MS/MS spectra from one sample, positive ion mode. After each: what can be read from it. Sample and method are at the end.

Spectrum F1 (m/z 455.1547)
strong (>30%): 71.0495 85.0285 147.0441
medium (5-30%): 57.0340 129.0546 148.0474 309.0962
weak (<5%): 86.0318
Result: The ion is C21H27O11+. Estimated probability 1.00. It comes off at 1.7 min.
Peaks: m/z 57.0340 C3H5O+; m/z 71.0495 C4H7O+; m/z 85.0285 C4H5O2+; m/z 129.0546 C6H9O3+; m/z 309.0962 C15H17O7+

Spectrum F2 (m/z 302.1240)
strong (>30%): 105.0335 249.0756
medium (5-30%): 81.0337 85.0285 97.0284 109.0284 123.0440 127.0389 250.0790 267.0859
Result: Ion formula probably C13H20NO7+. Estimated probability 0.59. It comes off at 1.7 min.
Peaks: m/z 81.0337 C5H5O+; m/z 85.0285 C4H5O2+; m/z 97.0284 C5H5O2+; m/z 105.0335 C7H5O+; m/z 109.0284 C6H5O2+; m/z 123.0440 C7H7O2+; m/z 127.0389 C6H7O3+; m/z 249.0756 C13H13O5+ loss of 2 H2O + NH3; m/z 267.0859 C13H15O6+ loss of H2O + NH3
Structure candidates for C13H16O7 [M+NH4]+, most likely first: vacciniin, O=C(OCC1OC(O)C(O)C(O)C1O)c1ccccc1 (31%); 2,4,5-trihydroxy-6-(hydroxymethyl)oxan-3-yl benzoate, O=C(OC1C(O)OC(CO)C(O)C1O)c1ccccc1 (5%); Benzoyl-beta-D-glucoside, O=C(OC1OC(CO)C(O)C(O)C1O)c1ccccc1 (5%); O=C(OC1C(CO)OC(O)C(O)C1O)c1ccccc1 (4%); O=C(OC1C(O)C(O)OC(CO)C1O)c1ccccc1 (3%); something else (52%)

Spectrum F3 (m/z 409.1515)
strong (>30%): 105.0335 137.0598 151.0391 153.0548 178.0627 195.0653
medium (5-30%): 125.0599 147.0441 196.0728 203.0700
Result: C20H25O9+; most likely C20H24O9 as [M+H]+. No structure assigned. Estimated probability 0.95. It comes off at 1.8 min.
Peaks: m/z 105.0335 C7H5O+; m/z 125.0599 C7H9O2+; m/z 137.0598 C8H9O2+; m/z 151.0391 C8H7O3+; m/z 153.0548 C8H9O3+; m/z 178.0627 C10H10O3+•; m/z 195.0653 C10H11O4+; m/z 196.0728 C10H12O4+•; m/z 203.0700 C12H11O3+
Structure candidates for C20H24O9 [M+H]+, most likely first: COc1cc(C(=O)C(CO)Oc2ccc(C(O)C(O)CO)cc2OC)ccc1O (in silico) (14%); something else (86%)

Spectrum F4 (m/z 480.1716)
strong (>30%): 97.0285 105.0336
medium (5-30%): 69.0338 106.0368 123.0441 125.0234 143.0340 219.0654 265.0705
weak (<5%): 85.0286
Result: C19H30NO13+; most likely C19H26O13 as [M+NH4]+. No structure assigned. Estimated probability 0.94. It comes off at 2.0 min.
Peaks: m/z 69.0338 C4H5O+; m/z 97.0285 C5H5O2+; m/z 105.0336 C7H5O+; m/z 123.0441 C7H7O2+; m/z 125.0234 C6H5O3+; m/z 143.0340 C6H7O4+; m/z 219.0654 C12H11O4+

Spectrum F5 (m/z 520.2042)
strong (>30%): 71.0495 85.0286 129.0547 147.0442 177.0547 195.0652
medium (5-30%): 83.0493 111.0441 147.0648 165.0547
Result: C22H34NO13+; most likely C22H30O13 as [M+NH4]+. No structure assigned. Estimated probability 0.95. It comes off at 2.0 min.
Peaks: m/z 71.0495 C4H7O+; m/z 83.0493 C5H7O+; m/z 85.0286 C4H5O2+; m/z 111.0441 C6H7O2+; m/z 129.0547 C6H9O3+; m/z 147.0648 C6H11O4+; m/z 165.0547 C9H9O3+; m/z 177.0547 C10H9O3+; m/z 195.0652 C10H11O4+

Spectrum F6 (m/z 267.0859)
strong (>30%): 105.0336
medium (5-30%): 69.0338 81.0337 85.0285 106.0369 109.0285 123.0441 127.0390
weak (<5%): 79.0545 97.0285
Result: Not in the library, but it fragments like 4,6-O-Benzylidene-D-glucopyranose (OC1OC2COC(c3ccccc3)OC2C(O)C1O) offset by -2.0157 = -H2. Formula C13H14O6, [M+H]+. The link is tentative. It comes off at 1.9 min.
Peaks: m/z 69.0338 C4H5O+; m/z 79.0545 C6H7+; m/z 81.0337 C5H5O+; m/z 85.0285 C4H5O2+; m/z 97.0285 C5H5O2+; m/z 105.0336 C7H5O+; m/z 127.0390 C6H7O3+

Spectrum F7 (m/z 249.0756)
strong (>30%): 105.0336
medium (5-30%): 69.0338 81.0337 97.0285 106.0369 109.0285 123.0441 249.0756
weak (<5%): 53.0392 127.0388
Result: The ion is C13H13O5+. Estimated probability 1.00. It comes off at 1.9 min.
Peaks: m/z 53.0392 C4H5+; m/z 69.0338 C4H5O+; m/z 81.0337 C5H5O+; m/z 97.0285 C5H5O2+; m/z 105.0336 C7H5O+; m/z 109.0285 C6H5O2+; m/z 123.0441 C7H7O2+; m/z 127.0388 C6H7O3+; m/z 249.0756 C13H13O5+ (precursor)
Structure candidates, most likely first: vacciniin, O=C(OCC1OC(O)C(O)C(O)C1O)c1ccccc1 as [M+H-2H2O]+ (9%); O=C(OC1COC2C(O)C(O)OC12)c1ccccc1 as [M+H-H2O]+ (8%); O=C(OC1C(O)C2COC(O2)C1O)c1ccccc1 as [M+H-H2O]+ (7%); O=C(OC1COC2C(=O)COC12)c1ccccc1 as [M+H]+ (5%); something else (71%)

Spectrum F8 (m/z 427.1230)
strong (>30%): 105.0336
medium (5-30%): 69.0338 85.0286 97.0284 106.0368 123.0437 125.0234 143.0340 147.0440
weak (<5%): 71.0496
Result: The ion is C19H23O11+. Estimated probability 0.93. It comes off at 1.9 min.
Peaks: m/z 69.0338 C4H5O+; m/z 71.0496 C4H7O+; m/z 85.0286 C4H5O2+; m/z 97.0284 C5H5O2+; m/z 105.0336 C7H5O+; m/z 123.0437 C7H7O2+; m/z 125.0234 C6H5O3+; m/z 143.0340 C6H7O4+

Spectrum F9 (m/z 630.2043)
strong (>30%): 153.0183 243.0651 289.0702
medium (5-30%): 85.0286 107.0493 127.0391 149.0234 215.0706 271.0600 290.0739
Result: C27H36NO16+; most likely C27H32O16 as [M+NH4]+. No structure assigned. Estimated probability 0.99. It comes off at 2.0 min.
Peaks: m/z 85.0286 C4H5O2+; m/z 107.0493 C7H7O+; m/z 127.0391 C6H7O3+; m/z 149.0234 C8H5O3+; m/z 153.0183 C7H5O4+; m/z 215.0706 C13H11O3+; m/z 243.0651 C14H11O4+; m/z 271.0600 C15H11O5+; m/z 289.0702 C15H13O6+

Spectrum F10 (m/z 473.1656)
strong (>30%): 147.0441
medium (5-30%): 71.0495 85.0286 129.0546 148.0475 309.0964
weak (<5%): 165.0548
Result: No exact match. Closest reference: 1,5-anhydro-2-O-(6-O-benzoyl-alpha-L-galactopyranosyl)-D-glucitol, O=C(OCC1OC(OC2COC(CO)C(O)C2O)C(O)C(O)C1O)c1ccccc1 ([M+H]+ 431.1548), shifted by +42.0106 (+C2H2O). That gives C21H28O12 ([M+H]+). Treat the relationship as a lead only. It comes off at 1.7 min.
Peaks: m/z 85.0286 C4H5O2+; m/z 165.0548 C9H9O3+; m/z 309.0964 C15H17O7+

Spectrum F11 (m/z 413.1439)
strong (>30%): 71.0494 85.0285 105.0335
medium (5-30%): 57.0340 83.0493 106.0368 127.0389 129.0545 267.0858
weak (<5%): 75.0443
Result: The ion is C19H25O10+. Estimated probability 0.96. It comes off at 1.8 min.
Peaks: m/z 57.0340 C3H5O+; m/z 71.0494 C4H7O+; m/z 75.0443 C3H7O2+; m/z 83.0493 C5H7O+; m/z 85.0285 C4H5O2+; m/z 105.0335 C7H5O+; m/z 127.0389 C6H7O3+; m/z 129.0545 C6H9O3+; m/z 267.0858 C13H15O6+

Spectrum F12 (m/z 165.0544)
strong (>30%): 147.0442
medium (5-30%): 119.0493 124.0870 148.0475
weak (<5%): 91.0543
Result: C9H8O3, seen as [M+H]+. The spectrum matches p-coumaric acid, C(=O)(O)C=Cc1ccc(O)cc1 (MSI level 2). It comes off at 1.9 min.
Peaks: m/z 91.0543 C7H7+ benzyl/tropylium; m/z 119.0493 C8H7O+ loss of CH2O2

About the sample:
Species: Mus musculus
MS platform: Q Exactive
Preparation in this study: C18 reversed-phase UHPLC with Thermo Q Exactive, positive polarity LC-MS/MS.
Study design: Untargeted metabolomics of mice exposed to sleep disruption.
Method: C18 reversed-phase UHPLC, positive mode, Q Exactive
Treatment: sleep disruption (group not specified)
Strain: C57BL/6N
Study: ONR MouseStudy
Keywords: Sleep disruption
